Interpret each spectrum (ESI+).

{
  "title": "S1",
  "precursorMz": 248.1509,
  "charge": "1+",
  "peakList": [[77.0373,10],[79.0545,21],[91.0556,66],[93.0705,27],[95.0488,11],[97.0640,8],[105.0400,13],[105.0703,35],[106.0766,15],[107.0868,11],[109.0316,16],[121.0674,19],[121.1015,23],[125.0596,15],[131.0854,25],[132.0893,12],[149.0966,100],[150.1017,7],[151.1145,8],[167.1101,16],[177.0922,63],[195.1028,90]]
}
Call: Ion C11H22NO5+, likely [M+NH4]+ of C11H18O5; structure open. Estimated probability 0.96. Retention time: 2.2 min.
Fragment ions: 77.0373: C6H5+; 79.0545: C6H7+; 91.0556: C7H7+; 93.0705: C7H9+; 95.0488: C6H7O+; 97.0640: C6H9O+; 105.0703: C8H9+; 107.0868: C8H11+; 121.1015: C9H13+; 125.0596: C7H9O2+; 131.0854: C10H11+; 149.0966: C10H13O+; 177.0922: C11H13O2+; 195.1028: C11H15O3+

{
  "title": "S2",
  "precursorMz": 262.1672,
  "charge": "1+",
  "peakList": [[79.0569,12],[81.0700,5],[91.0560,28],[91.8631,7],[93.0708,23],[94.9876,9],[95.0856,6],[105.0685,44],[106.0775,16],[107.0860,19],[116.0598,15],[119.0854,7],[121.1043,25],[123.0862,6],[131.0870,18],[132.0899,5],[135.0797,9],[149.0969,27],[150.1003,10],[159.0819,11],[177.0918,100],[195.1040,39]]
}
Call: The ion is C12H24NO5+. Estimated probability 0.95. Retention time: 2.4 min.
Fragment ions: 81.0700: C6H9+; 91.0560: C7H7+; 93.0708: C7H9+; 95.0856: C7H11+; 105.0685: C8H9+; 107.0860: C8H11+; 119.0854: C9H11+; 131.0870: C10H11+; 135.0797: C9H11O+; 149.0969: C10H13O+; 159.0819: C11H11O+; 177.0918: C11H13O2+

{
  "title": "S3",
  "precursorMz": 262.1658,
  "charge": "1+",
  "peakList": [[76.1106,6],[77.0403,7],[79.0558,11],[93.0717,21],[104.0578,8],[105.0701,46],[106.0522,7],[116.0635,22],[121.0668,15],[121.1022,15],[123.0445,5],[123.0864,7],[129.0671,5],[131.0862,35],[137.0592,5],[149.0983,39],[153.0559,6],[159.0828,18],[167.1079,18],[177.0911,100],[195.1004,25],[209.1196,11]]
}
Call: The ion is C12H24NO5+. Estimated probability 0.95. Retention time: 2.4 min.
Fragment ions: 77.0403: C6H5+; 79.0558: C6H7+; 93.0717: C7H9+; 105.0701: C8H9+; 121.1022: C9H13+; 123.0445: C7H7O2+; 131.0862: C10H11+; 137.0592: C8H9O2+; 167.1079: C10H15O2+; 177.0911: C11H13O2+; 195.1004: C11H15O3+; 209.1196: C12H17O3+

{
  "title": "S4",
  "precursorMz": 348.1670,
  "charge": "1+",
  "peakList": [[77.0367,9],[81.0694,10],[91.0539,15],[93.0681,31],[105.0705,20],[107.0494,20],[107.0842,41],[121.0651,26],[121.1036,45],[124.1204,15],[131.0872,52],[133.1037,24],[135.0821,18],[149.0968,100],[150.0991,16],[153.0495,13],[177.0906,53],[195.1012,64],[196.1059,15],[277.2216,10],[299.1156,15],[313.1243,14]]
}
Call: The ion is C15H26NO8+. Estimated probability 0.91. Retention time: 3.0 min.
Fragment ions: 77.0367: C6H5+; 81.0694: C6H9+; 91.0539: C7H7+; 93.0681: C7H9+; 105.0705: C8H9+; 107.0494: C7H7O+; 107.0842: C8H11+; 121.0651: C8H9O+; 131.0872: C10H11+; 135.0821: C9H11O+; 149.0968: C10H13O+; 177.0906: C11H13O2+; 195.1012: C11H15O3+; 299.1156: C14H19O7+

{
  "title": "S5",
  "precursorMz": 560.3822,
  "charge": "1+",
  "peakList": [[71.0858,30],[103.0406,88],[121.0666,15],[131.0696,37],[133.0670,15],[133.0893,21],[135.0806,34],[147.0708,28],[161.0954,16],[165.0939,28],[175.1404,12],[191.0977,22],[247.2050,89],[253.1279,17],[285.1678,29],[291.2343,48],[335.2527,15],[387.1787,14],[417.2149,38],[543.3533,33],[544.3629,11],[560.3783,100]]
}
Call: The ion is C29H54NO9+. Estimated probability 0.97. Retention time: 4.1 min.
Fragment ions: 71.0858: C5H11+; 103.0406: C4H7O3+; 121.0666: C8H9O+; 131.0696: C6H11O3+; 135.0806: C9H11O+; 161.0954: C11H13O+; 247.2050: C17H27O+; 253.1279: C10H21O7+; 285.1678: C15H25O5+; 291.2343: C19H31O2+; 417.2149: C20H33O9+; 543.3533: C29H51O9+; 560.3783: C29H54NO9+ (precursor)

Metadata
MS platform: Maxis II HD Bruker q-TOF
Preparation in this study: Pooled pure compounds per plate column, analysed by LC-ESI-MS/MS on a Maxis II HD Bruker q-TOF in positive mode with one LC method.
Run type: standard
Material: 3,4,8-trihydroxychromen-2-one
Study: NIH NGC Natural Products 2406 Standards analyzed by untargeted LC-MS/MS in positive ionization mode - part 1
